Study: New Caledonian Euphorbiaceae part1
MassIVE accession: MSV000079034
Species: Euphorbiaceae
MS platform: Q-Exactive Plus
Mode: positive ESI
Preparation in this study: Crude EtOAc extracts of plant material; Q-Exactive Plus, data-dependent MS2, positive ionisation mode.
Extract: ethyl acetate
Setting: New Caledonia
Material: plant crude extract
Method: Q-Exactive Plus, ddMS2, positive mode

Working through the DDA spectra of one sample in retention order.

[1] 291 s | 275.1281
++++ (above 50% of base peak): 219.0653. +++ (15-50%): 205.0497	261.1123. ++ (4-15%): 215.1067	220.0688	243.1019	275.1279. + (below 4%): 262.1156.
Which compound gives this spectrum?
No annotation.

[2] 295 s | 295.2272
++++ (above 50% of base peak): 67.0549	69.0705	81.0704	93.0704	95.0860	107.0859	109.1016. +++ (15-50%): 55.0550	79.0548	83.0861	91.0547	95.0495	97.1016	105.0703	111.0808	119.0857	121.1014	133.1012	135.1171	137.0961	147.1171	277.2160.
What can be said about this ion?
C18H30O3, seen as [M+H]+: FA 18:3;O. The places of the oxygens and of any double bond are not determined.
Fragment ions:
55.0550 C4H7+
67.0549 C5H7+
69.0705 C5H9+
79.0548 C6H7+
81.0704 C6H9+
83.0861 C6H11+
91.0547 C7H7+
93.0704 C7H9+
95.0495 C6H7O+
95.0860 C7H11+
97.1016 C7H13+
105.0703 C8H9+
107.0859 C8H11+
109.1016 C8H13+
119.0857 C9H11+
137.0961 C9H13O+
277.2160 C18H29O2+ (H2O lost)

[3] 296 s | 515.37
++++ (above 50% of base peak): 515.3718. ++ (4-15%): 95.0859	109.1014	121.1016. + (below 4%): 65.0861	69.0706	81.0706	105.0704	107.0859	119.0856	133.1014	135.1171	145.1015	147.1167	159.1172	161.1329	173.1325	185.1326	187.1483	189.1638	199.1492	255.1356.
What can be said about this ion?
[M+H]+ of C32H50O5. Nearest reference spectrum 3-O-Acetyl-16alpha-hydroxytrametenolic acid, CC(=O)OC1CCC2(C)C3=C(CCC2C1(C)C)C1(C)CC(O)C(C(CCC=C(C)C)C(=O)O)C1(C)CC3; the fit is partial, so an isomer is as likely.
Fragment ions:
69.0706 C5H9+
81.0706 C6H9+
95.0859 C7H11+
105.0704 C8H9+
107.0859 C8H11+
109.1014 C8H13+
119.0856 C9H11+
185.1326 C14H17+
199.1492 C15H19+
515.3718 C32H51O5+ (precursor)

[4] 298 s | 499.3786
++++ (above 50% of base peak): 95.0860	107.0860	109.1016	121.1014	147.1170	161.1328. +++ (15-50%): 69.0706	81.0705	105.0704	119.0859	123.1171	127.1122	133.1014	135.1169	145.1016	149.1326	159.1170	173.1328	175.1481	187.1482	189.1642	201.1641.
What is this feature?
Level 3: C32H50O4 | [M+H]+ | 2a-Acetoxy-3,22-stictandione or isomer | O=C1C2CCC3(C)C(CCC4C5(C)CC(OC(C)=O)C(=O)C(C)(C)C5CCC43C)C2(C)CCC1(C)C.
Fragment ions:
69.0706 C5H9+
81.0705 C6H9+
95.0860 C7H11+
105.0704 C8H9+
107.0860 C8H11+
109.1016 C8H13+
119.0859 C9H11+
201.1641 C15H21+

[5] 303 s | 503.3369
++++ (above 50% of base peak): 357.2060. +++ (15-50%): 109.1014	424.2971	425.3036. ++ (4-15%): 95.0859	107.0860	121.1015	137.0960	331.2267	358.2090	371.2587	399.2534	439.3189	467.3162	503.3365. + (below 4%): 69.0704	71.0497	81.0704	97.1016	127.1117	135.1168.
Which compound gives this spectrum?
No confident match or formula.

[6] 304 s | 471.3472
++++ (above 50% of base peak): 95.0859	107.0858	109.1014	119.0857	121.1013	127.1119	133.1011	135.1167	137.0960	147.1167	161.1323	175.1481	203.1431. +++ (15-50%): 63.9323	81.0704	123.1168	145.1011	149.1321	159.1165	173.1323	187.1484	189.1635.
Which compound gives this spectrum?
Level 3: C30H46O4 | [M+H]+ | enoxolone or isomer | CC12CCC(C)(C(=O)O)CC1C1=CC(=O)C3C4(C)CCC(O)C(C)(C)C4CCC3(C)C1(C)CC2 Alternative with the same formula: 11-Keto-beta-boswellic acid (CC1CCC2(C)CCC3(C)C(=C2C1C)CC(=O)C1C2(C)CCC(O)C(C)(C(=O)O)C2CCC13C).
Fragment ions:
81.0704 C6H9+
95.0859 C7H11+
107.0858 C8H11+
109.1014 C8H13+
119.0857 C9H11+

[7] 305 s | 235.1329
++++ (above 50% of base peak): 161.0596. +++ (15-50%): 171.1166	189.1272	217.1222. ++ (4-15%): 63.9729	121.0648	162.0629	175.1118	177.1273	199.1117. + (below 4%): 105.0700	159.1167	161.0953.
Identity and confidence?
Unknown.

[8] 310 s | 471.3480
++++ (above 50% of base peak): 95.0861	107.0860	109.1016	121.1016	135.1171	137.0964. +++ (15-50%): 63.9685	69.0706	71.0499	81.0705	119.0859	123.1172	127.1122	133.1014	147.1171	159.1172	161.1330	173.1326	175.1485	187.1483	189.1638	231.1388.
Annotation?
C30H46O4, [M+H]+: enoxolone or an isomer (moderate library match). CC1(C(=O)O)CCC2(C)CCC3(C)C(=CC(=O)C4C5(C)CCC(O)C(C)(C)C5CCC43C)C2C1 Ambiguous: CC1(C(=O)O)CCC2(C)CCC3(C)C(=C2C1)CC(=O)C1C2(C)CCC(O)C(C)(C)C2CCC13C fits too.
Fragment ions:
69.0706 C5H9+
81.0705 C6H9+
95.0861 C7H11+
107.0860 C8H11+
109.1016 C8H13+
119.0859 C9H11+

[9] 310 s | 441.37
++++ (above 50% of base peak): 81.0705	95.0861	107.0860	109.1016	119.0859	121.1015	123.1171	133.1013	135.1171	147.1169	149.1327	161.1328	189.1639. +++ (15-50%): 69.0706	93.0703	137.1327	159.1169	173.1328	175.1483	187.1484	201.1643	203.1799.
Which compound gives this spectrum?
Putatively 22-Hydoxy-2-hopen-1-one (C30H48O2, [M+H]+): C1CC2C3(C)C(=O)C=CC(C)(C)C3CCC2(C)C2(C)CCC3C(C(C)(C)O)CCC3(C)C12.
Fragment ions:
69.0706 C5H9+
81.0705 C6H9+
93.0703 C7H9+
95.0861 C7H11+
107.0860 C8H11+
109.1016 C8H13+
119.0859 C9H11+
137.1327 C10H17+
201.1643 C15H21+
203.1799 C15H23+

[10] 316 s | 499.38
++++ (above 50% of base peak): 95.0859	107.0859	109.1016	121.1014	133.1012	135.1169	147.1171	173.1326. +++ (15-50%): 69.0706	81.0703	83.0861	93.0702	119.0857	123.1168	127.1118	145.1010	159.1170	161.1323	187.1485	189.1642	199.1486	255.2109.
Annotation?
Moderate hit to 2a-Acetoxy-3,22-stictandione, CC1(C)C(=O)C(OC(C)=O)CC2(C)C1CCC1(C)C2CCC2C3(C)CCC(C)(C)C(=O)C3CCC21C; C32H50O4 as [M+H]+. The formula is firmer than the structure.
Fragment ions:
69.0706 C5H9+
81.0703 C6H9+
83.0861 C6H11+
93.0702 C7H9+
95.0859 C7H11+
107.0859 C8H11+
109.1016 C8H13+
119.0857 C9H11+
199.1486 C15H19+

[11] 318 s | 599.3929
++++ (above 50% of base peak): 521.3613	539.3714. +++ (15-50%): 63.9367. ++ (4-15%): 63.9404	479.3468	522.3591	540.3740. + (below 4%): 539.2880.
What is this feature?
Not annotated.

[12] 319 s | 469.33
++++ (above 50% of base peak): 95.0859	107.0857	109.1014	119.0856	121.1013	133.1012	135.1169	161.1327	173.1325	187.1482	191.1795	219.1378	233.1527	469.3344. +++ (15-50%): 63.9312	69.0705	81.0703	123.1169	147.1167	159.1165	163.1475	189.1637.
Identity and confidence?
C30H44O4, [M+H]+: CC1(C(=O)O)CCC2(C)CCC3(C)C(=C2C1)CC(=O)C1C2(C)CCC(=O)C(C)(C)C2CCC13C or an isomer (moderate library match).
Fragment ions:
69.0705 C5H9+
81.0703 C6H9+
95.0859 C7H11+
107.0857 C8H11+
109.1014 C8H13+
119.0856 C9H11+
163.1475 C12H19+
469.3344 C30H45O4+ (precursor)

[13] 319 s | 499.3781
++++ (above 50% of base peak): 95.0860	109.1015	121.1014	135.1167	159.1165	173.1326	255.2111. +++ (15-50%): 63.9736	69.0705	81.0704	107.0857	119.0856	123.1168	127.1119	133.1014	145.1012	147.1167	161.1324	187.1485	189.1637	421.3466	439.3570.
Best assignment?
[M+H]+ of C32H50O4. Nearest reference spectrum 2a-Acetoxy-3,22-stictandione, CC(=O)OC1CC2(C)C(CCC3(C)C2CCC2C4(C)CCC(C)(C)C(=O)C4CCC23C)C(C)(C)C1=O; the fit is partial, so an isomer is as likely.
Fragment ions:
69.0705 C5H9+
81.0704 C6H9+
95.0860 C7H11+
107.0857 C8H11+
109.1015 C8H13+
119.0856 C9H11+
421.3466 C30H45O+ (C2H6O3 lost)
439.3570 C30H47O2+ (C2H4O2 lost)

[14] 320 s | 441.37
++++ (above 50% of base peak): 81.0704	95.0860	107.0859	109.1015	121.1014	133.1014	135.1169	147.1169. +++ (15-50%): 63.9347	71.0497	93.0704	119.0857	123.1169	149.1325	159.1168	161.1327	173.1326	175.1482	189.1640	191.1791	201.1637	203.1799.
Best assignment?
[M+H]+ of 22-Hydoxy-2-hopen-1-one (C30H48O2); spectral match. C12(C)CCC(C(C)(C)O)C1CCC1(C)C2CCC2C3(C)C(=O)C=CC(C)(C)C3CCC21C Isomers are not excluded.
Fragment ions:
81.0704 C6H9+
93.0704 C7H9+
95.0860 C7H11+
107.0859 C8H11+
109.1015 C8H13+
119.0857 C9H11+
191.1791 C14H23+
201.1637 C15H21+
203.1799 C15H23+

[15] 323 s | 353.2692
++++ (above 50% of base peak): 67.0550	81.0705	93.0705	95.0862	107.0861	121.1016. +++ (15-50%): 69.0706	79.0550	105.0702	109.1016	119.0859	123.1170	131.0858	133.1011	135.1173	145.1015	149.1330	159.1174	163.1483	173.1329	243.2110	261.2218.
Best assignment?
C21H36O4, seen as [M+H]+: MG 18:3. The chain is known only by its carbons and double bonds.
Fragment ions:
67.0550 C5H7+
69.0706 C5H9+
79.0550 C6H7+
81.0705 C6H9+
93.0705 C7H9+
95.0862 C7H11+
105.0702 C8H9+
107.0861 C8H11+
109.1016 C8H13+
119.0859 C9H11+
131.0858 C10H11+
163.1483 C12H19+
243.2110 C18H27+
261.2218 C18H29O+ (C3H8O3 lost)

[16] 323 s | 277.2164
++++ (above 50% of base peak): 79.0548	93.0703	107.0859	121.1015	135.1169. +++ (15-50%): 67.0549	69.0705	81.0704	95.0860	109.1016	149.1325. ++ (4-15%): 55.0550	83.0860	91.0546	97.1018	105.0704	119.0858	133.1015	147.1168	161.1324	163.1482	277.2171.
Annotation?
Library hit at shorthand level: FA 18:3;O | C18H30O3 | [M+H-H2O]+.
Fragment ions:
55.0550 C4H7+
67.0549 C5H7+
69.0705 C5H9+
79.0548 C6H7+
81.0704 C6H9+
83.0860 C6H11+
91.0546 C7H7+
93.0703 C7H9+
95.0860 C7H11+
97.1018 C7H13+
105.0704 C8H9+
107.0859 C8H11+
109.1016 C8H13+
119.0858 C9H11+
163.1482 C12H19+
277.2171 C18H29O2+ (precursor)

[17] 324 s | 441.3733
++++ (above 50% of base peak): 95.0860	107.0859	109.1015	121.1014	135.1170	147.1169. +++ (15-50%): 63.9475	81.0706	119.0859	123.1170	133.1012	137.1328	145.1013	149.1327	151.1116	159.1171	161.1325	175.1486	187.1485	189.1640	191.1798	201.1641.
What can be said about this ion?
C30H48O2, seen as [M+H]+. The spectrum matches 22-Hydoxy-2-hopen-1-one, CC(C)(O)C1CCC2(C)C1CCC1(C)C2CCC2C3(C)C(=O)C=CC(C)(C)C3CCC21C (MSI level 2). Isomers are not excluded.
Fragment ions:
81.0706 C6H9+
95.0860 C7H11+
107.0859 C8H11+
109.1015 C8H13+
119.0859 C9H11+
137.1328 C10H17+
151.1116 C10H15O+
191.1798 C14H23+
201.1641 C15H21+

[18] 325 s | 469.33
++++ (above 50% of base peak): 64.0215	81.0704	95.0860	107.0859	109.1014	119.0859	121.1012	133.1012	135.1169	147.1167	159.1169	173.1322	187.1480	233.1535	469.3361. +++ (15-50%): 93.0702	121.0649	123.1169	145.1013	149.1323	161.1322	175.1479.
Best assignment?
Best formula C30H44O4 as [M+H]+; not identified further.
Fragment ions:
81.0704 C6H9+
93.0702 C7H9+
95.0860 C7H11+
107.0859 C8H11+
109.1014 C8H13+
119.0859 C9H11+
121.0649 C8H9O+
233.1535 C15H21O2+
469.3361 C30H45O4+ (precursor)

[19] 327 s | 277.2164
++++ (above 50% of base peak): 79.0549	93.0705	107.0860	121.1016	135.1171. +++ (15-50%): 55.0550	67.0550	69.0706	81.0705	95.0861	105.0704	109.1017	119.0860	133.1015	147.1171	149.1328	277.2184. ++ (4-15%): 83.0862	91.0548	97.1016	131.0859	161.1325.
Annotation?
C18H30O3, seen as [M+H-H2O]+: FA 18:3;O. Only the carbons, unsaturation and extra oxygens of the chain are known.
Fragment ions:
55.0550 C4H7+
67.0550 C5H7+
69.0706 C5H9+
79.0549 C6H7+
81.0705 C6H9+
83.0862 C6H11+
91.0548 C7H7+
93.0705 C7H9+
95.0861 C7H11+
97.1016 C7H13+
105.0704 C8H9+
107.0860 C8H11+
109.1017 C8H13+
119.0860 C9H11+
131.0859 C10H11+
277.2184 C18H29O2+ (precursor)

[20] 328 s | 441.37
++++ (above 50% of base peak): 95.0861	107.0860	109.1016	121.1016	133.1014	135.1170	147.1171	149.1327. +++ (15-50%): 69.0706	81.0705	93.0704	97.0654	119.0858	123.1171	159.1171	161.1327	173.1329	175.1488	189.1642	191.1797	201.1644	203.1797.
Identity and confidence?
Neutral formula C30H48O2 ([M+H]+); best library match 22-Hydoxy-2-hopen-1-one, SMILES CC(C)(O)C1CCC2(C)C1CCC1(C)C2CCC2C3(C)C(=O)C=CC(C)(C)C3CCC21C. Regioisomers cannot be ruled out by MS2.
Fragment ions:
69.0706 C5H9+
81.0705 C6H9+
93.0704 C7H9+
95.0861 C7H11+
107.0860 C8H11+
109.1016 C8H13+
119.0858 C9H11+
191.1797 C14H23+
201.1644 C15H21+
203.1797 C15H23+

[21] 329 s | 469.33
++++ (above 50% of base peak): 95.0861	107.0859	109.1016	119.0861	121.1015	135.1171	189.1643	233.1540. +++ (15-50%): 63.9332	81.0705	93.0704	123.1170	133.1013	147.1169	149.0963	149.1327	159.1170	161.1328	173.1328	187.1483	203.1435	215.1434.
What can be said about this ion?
Level 3: C30H44O4 | [M+H]+ | C1CC(=O)C(C)(C)C2CCC3(C)C(C(=O)CC4=C5CC(C)(C(=O)O)CCC5(C)CCC43C)C12C or isomer.
Fragment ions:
81.0705 C6H9+
93.0704 C7H9+
95.0861 C7H11+
107.0859 C8H11+
109.1016 C8H13+
119.0861 C9H11+
149.0963 C10H13O+
215.1434 C15H19O+

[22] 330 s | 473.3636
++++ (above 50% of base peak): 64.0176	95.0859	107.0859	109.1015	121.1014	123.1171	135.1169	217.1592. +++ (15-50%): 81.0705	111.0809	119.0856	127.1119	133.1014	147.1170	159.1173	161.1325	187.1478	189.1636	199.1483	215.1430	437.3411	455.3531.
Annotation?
Level 3: C30H48O4 | [M+H]+ | CC(C(O)C=CC(C)(C)O)C1CCC2(C)C3C(=O)C=C4C(CCC(O)C4(C)C)C3(C)CCC12C or isomer.
Fragment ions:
81.0705 C6H9+
95.0859 C7H11+
107.0859 C8H11+
109.1015 C8H13+
119.0856 C9H11+
199.1483 C15H19+
217.1592 C15H21O+

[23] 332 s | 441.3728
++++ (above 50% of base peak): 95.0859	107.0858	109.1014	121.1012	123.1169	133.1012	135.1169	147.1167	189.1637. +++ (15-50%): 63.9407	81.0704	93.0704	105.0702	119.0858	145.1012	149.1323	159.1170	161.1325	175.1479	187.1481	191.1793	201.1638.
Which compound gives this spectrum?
[M+H]+ of 22-Hydoxy-2-hopen-1-one (C30H48O2); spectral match. CC(C)(O)C1CCC2(C)C1CCC1(C)C2CCC2C3(C)C(=O)C=CC(C)(C)C3CCC21C.
Fragment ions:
81.0704 C6H9+
93.0704 C7H9+
95.0859 C7H11+
105.0702 C8H9+
107.0858 C8H11+
109.1014 C8H13+
119.0858 C9H11+
191.1793 C14H23+
201.1638 C15H21+

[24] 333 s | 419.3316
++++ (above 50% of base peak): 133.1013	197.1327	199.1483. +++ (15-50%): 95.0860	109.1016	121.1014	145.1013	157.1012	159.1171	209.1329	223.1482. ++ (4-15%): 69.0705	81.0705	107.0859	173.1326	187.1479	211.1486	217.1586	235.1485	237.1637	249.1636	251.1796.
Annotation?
Unassigned.

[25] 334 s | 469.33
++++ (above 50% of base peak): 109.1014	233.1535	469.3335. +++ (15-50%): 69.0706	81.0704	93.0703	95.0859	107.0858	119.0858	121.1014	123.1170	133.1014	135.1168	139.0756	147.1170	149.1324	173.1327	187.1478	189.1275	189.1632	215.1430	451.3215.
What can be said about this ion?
Best formula C30H44O4 as [M+H]+; not identified further.
Fragment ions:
69.0706 C5H9+
81.0704 C6H9+
93.0703 C7H9+
95.0859 C7H11+
107.0858 C8H11+
109.1014 C8H13+
119.0858 C9H11+
139.0756 C8H11O2+
189.1275 C13H17O+
215.1430 C15H19O+
233.1535 C15H21O2+
451.3215 C30H43O3+ (H2O lost)
469.3335 C30H45O4+ (precursor)
